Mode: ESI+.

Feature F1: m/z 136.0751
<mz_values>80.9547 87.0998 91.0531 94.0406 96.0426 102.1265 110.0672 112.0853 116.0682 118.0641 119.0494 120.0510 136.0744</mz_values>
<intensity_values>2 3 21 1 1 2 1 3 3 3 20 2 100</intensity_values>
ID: Fragments: 119.0494 C8H7O+, 118.0641 C8H8N+, 91.0531 C7H7+. The ion is C8H10NO+. Possibly formed in the source. Retention 35 s.

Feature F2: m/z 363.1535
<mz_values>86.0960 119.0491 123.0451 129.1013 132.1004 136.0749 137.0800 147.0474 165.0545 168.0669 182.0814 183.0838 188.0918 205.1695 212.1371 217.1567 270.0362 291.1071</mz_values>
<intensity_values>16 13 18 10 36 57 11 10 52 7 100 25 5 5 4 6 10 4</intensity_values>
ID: Fragments: 182.0814 C9H12NO3+, 165.0545 C9H9O3+, 136.0749 C8H10NO+, 86.0960 C5H12N+. The ion is C18H23N2O6+. Retention 36 s.

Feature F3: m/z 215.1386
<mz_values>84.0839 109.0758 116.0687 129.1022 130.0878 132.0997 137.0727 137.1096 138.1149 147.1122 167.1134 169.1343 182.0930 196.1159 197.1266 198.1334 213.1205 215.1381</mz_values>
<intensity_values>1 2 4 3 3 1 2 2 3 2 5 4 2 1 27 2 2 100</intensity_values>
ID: Ion C10H19N2O3+, likely [M+H]+ of C10H18N2O3; structure open. Retention 40 s.
Structure candidates for C10H18N2O3 [M+H]+, most likely first: 35% Dethiobiotin, CC1NC(=O)NC1CCCCCC(=O)O; 65% other

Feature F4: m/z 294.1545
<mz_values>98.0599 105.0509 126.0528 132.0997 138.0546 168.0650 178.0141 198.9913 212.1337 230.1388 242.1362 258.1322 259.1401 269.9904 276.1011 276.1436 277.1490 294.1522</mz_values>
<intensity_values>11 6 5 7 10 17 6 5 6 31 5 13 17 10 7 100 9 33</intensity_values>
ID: Assigned ions: 276.1436 C12H22NO6+, 258.1322 C12H20NO5+, 230.1388 C11H20NO4+, 98.0599 C5H8NO+. The ion is C12H24NO7+. Retention 42 s.

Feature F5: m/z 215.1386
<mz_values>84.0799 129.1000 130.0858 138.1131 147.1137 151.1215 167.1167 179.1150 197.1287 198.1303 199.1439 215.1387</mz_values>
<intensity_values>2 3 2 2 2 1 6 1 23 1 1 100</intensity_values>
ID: Ion C10H19N2O3+, likely [M+H]+ of C10H18N2O3; structure open. Retention 45 s.

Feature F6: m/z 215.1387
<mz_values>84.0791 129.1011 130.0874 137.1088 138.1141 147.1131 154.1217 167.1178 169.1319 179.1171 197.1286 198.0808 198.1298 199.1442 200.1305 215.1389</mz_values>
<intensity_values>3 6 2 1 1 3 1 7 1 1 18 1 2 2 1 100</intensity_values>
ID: Fragment formulas: 197.1286 C10H17N2O2+, 167.1178 C9H15N2O+, 129.1011 C6H13N2O+. Ion C10H19N2O3+, likely [M+H]+ of C10H18N2O3; structure open. Retention 46 s.

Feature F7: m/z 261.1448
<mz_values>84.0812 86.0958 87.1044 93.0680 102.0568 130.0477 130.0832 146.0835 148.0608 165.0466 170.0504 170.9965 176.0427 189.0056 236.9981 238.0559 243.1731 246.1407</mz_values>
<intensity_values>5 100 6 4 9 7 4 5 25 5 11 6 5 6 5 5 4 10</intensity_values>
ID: Fragment formulas: 148.0608 C5H10NO4+, 86.0958 C5H12N+, 84.0812 C5H10N+. Ion C11H21N2O5+, likely [M+H]+ of C11H20N2O5; structure open. Retention 49 s.

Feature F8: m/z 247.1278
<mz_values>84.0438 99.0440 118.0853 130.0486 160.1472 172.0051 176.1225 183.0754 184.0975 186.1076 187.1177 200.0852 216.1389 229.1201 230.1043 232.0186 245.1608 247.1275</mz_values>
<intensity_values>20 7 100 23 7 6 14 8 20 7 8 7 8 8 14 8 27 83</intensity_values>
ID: Ion C10H19N2O5+, likely [M+H]+ of C10H18N2O5; structure open. Retention 67 s.
Structure candidates for C10H18N2O5 [M+H]+, most likely first: 38% gamma-glutamylvaline, CC(C)C(NC(=O)CCC(N)C(=O)O)C(=O)O; 20% 2-amino-5-[[(1S)-1-carboxybutyl]amino]-5-oxopentanoic acid, CCCC(NC(=O)CCC(N)C(=O)O)C(=O)O; 42% other

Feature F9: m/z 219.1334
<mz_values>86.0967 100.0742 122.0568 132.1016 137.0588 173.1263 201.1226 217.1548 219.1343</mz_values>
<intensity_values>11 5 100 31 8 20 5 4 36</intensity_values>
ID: Ion C9H19N2O4+, likely [M+H]+ of C9H18N2O4; structure open. Class: Carboxylic acids and derivatives. Retention 73 s.
Structure candidates for C9H18N2O4 [M+H]+, most likely first: 17% Serylleucine, CC(C)CC(NC(=O)C(N)CO)C(=O)O; 83% other

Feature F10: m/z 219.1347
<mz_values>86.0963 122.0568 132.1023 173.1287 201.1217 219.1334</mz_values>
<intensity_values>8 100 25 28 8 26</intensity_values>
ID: Ion C9H19N2O4+, likely [M+H]+ of C9H18N2O4; structure open. Retention 77 s.
Structure candidates for C9H18N2O4 [M+H]+, most likely first: 17% Serylleucine, CC(C)CC(NC(=O)C(N)CO)C(=O)O; 83% other

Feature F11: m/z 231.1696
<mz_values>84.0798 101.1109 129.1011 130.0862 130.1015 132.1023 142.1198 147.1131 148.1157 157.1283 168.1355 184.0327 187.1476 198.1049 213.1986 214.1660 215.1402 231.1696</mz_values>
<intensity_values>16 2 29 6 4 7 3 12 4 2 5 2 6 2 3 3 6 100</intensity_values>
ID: Peaks explained: 147.1131 C6H15N2O2+, 129.1011 C6H13N2O+, 84.0798 C5H10N+. Ion C11H23N2O3+, likely [M+H]+ of C11H22N2O3; structure open. Retention 106 s.
Structure candidates for C11H22N2O3 [M+H]+, most likely first: 11% 2-amino-6-(pentanoylamino)hexanoic acid, CCCCC(=O)NCCCCC(N)C(=O)O (in silico); 5% 6-amino-2-(2-methylbutanoylamino)hexanoic acid, CCC(C)C(=O)NC(CCCCN)C(=O)O; 3% Lys-C5:0, CCCCC(=O)NC(CCCCN)C(=O)O (in silico); 81% other

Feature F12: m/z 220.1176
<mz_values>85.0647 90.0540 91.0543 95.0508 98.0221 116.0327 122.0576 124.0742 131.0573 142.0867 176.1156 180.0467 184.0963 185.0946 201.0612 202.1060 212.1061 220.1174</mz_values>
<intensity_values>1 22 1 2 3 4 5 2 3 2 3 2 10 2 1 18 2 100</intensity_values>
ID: Losses: H2O (water) to 202.1060, H4O2 (two waters) to 184.0963. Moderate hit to pantothenic acid, CC(C)(CO)C(O)C(=O)NCCC(=O)O; C9H17NO5 as [M+H]+. The formula is firmer than the structure. Retention 119 s.

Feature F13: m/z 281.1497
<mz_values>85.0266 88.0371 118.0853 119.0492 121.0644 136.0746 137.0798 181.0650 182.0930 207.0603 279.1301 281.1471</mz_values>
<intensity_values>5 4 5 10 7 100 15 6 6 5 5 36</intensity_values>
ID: [M+H]+ of C14H20N2O4. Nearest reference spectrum Tyrosyl-Valine, CC(C)C(NC(=O)C(N)Cc1ccc(O)cc1)C(=O)O; the fit is partial, so an isomer is as likely. Retention 126 s.

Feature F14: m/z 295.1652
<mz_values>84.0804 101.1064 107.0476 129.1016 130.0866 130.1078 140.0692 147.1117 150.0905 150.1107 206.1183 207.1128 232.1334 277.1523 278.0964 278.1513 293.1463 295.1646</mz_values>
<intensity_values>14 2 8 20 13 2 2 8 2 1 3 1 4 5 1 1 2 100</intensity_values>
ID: Ion C15H23N2O4+, likely [M+H]+ of C15H22N2O4; structure open. Retention 129 s.
Structure candidates for C15H22N2O4 [M+H]+, most likely first: 13% NCCCCC(NC(=O)CCc1ccc(O)cc1)C(=O)O (in silico); 5% NC(CCCCNC(=O)CCc1ccc(O)cc1)C(=O)O (in silico); 82% other

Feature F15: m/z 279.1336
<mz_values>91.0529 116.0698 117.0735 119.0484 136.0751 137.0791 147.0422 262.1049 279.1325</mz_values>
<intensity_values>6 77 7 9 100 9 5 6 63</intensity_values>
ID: tyrosyl-proline, C14H18N2O4, [M+H]+, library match (level 2). SMILES NC(Cc1ccc(O)cc1)C(=O)N1CCCC1C(=O)O. Retention 131 s.

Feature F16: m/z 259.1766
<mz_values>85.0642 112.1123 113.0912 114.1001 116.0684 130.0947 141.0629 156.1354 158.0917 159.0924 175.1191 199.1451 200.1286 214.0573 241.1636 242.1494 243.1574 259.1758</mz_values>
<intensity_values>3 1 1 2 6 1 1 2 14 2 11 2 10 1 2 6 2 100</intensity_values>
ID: Ion C11H23N4O3+, likely [M+H]+ of C11H22N4O3; structure open. Class: Carboxylic acids and derivatives. Retention 131 s.

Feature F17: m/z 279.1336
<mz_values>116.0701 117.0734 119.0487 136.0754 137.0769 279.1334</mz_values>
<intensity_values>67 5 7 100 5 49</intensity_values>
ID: tyrosyl-proline, C14H18N2O4, [M+H]+, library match (level 2). SMILES NC(Cc1ccc(O)cc1)C(=O)N1CCCC1C(=O)O. Retention 132 s.

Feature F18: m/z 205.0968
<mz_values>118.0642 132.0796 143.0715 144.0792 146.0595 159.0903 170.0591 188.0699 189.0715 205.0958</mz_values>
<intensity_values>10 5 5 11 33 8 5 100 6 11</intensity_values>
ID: Putatively Tryptophan (C11H12N2O2, [M+H]+): NC(Cc1c[nH]c2ccccc12)C(=O)O The isomer O=C(O)CNCc1c[nH]c2ccccc12 fits about as well. Retention 132 s.

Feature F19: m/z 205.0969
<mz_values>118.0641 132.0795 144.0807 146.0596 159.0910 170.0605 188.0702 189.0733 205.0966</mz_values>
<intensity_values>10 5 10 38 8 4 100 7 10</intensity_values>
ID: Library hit: Tryptophan; C11H12N2O2; [M+H]+; c1ccc2[nH]cc(CC(N)C(=O)O)c2c1. The spectrum does not separate it from O=C(O)CNCc1c[nH]c2ccccc12. Retention 133 s.

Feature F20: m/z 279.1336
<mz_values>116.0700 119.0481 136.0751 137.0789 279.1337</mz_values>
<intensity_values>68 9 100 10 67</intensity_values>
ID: C14H18N2O4, seen as [M+H]+. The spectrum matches tyrosyl-proline, NC(Cc1ccc(O)cc1)C(=O)N1CCCC1C(=O)O (MSI level 2). Retention 133 s.

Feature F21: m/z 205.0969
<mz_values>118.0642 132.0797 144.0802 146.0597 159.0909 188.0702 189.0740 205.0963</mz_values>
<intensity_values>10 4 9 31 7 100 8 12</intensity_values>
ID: Peaks explained: 188.0702 C11H10NO2+, 146.0597 C9H8NO+. [M+H]+, C11H12N2O2, NC(Cc1c[nH]c2ccccc12)C(=O)O, Tryptophan [level 2] Could also be O=C(O)CNCc1c[nH]c2ccccc12. Retention 134 s.

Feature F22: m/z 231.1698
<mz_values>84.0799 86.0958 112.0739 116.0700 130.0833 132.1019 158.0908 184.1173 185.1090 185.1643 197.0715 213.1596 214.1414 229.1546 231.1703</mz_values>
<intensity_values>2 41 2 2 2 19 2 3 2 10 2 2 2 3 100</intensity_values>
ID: Fragments: 185.1643 C10H21N2O+, 132.1019 C6H14NO2+, 86.0958 C5H12N+. Ion C11H23N2O3+, likely [M+H]+ of C11H22N2O3; structure open. Retention 134 s.
Structure candidates for C11H22N2O3 [M+H]+, most likely first: 7% Valylleucine, CC(C)CC(NC(=O)C(N)C(C)C)C(=O)O; 7% ValylIsoleucine, CCC(C)C(NC(=O)C(N)C(C)C)C(=O)O; 5% Leucylvaline, CC(C)CC(N)C(=O)NC(C(=O)O)C(C)C; 3% CCCCNCC(=O)NC(C(=O)O)C(C)C; 3% 2-(5-aminopentanoylamino)-4-methylpentanoic acid, CC(C)CC(NC(=O)CCCCN)C(=O)O; 75% other

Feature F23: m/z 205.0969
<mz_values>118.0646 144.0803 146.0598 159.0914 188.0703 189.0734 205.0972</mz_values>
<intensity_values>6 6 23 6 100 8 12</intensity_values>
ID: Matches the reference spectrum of Tryptophan. Formula C11H12N2O2, ion [M+H]+, structure NC(Cc1c[nH]c2ccccc12)C(=O)O. The spectrum does not separate it from O=C(O)CNCc1c[nH]c2ccccc12. Retention 135 s.

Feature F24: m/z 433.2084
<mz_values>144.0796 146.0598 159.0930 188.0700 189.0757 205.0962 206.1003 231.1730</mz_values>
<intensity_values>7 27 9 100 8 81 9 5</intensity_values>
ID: Ion C21H29N4O6+, likely [M+H]+ of C21H28N4O6; structure open. Retention 135 s.

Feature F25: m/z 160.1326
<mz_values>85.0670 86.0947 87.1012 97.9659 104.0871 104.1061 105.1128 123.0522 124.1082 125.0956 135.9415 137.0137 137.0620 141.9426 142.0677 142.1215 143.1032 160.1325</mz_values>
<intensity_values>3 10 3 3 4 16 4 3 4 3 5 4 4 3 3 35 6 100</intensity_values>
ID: Main product ions: 142.1215 C8H16NO+, 125.0956 C8H13O+, 104.1061 C5H14NO+. The ion is C8H18NO2+. Retention 138 s.

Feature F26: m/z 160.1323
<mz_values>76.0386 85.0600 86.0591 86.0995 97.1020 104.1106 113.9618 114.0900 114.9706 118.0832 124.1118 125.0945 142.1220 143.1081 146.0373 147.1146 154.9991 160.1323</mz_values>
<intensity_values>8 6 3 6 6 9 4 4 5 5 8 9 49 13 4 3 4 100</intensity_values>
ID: The ion is C8H18NO2+. Retention 139 s.

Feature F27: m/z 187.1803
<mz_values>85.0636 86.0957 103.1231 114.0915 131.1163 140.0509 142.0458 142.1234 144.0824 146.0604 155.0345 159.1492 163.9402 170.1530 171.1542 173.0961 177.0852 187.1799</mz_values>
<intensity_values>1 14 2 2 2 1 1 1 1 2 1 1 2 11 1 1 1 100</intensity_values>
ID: Ion C10H23N2O+, likely [M+H]+ of C10H22N2O; structure open. Class: Carboximidic acids and derivatives. Retention 141 s.

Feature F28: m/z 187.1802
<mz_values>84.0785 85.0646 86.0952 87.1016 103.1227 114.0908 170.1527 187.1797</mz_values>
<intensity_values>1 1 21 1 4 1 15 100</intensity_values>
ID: Ion C10H23N2O+, likely [M+H]+ of C10H22N2O; structure open. Retention 142 s.
Structure candidates for C10H22N2O [M+H]+, most likely first: 6% C5:0 Cadaverine, CCCCC(=O)NCCCCCN (in silico); 5% N-(5-aminopentyl)-3-methylbutanamide, CC(C)CC(=O)NCCCCCN (in silico); 89% other

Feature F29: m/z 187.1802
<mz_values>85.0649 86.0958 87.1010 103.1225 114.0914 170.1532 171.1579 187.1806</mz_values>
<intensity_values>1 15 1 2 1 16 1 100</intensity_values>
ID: Assigned ions: 170.1532 C10H20NO+, 103.1225 C5H15N2+, 86.0958 C5H12N+. Ion C10H23N2O+, likely [M+H]+ of C10H22N2O; structure open. Retention 143 s.
Structure candidates for C10H22N2O [M+H]+, most likely first: 6% C5:0 Cadaverine, CCCCC(=O)NCCCCCN (in silico); 5% N-(5-aminopentyl)-3-methylbutanamide, CC(C)CC(=O)NCCCCCN (in silico); 89% other

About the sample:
Source: Homo sapiens
MS platform: maXis
Study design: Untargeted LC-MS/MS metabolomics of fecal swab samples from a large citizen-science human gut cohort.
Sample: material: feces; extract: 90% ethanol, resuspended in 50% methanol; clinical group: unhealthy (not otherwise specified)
Title: AmericanGut3K dataset
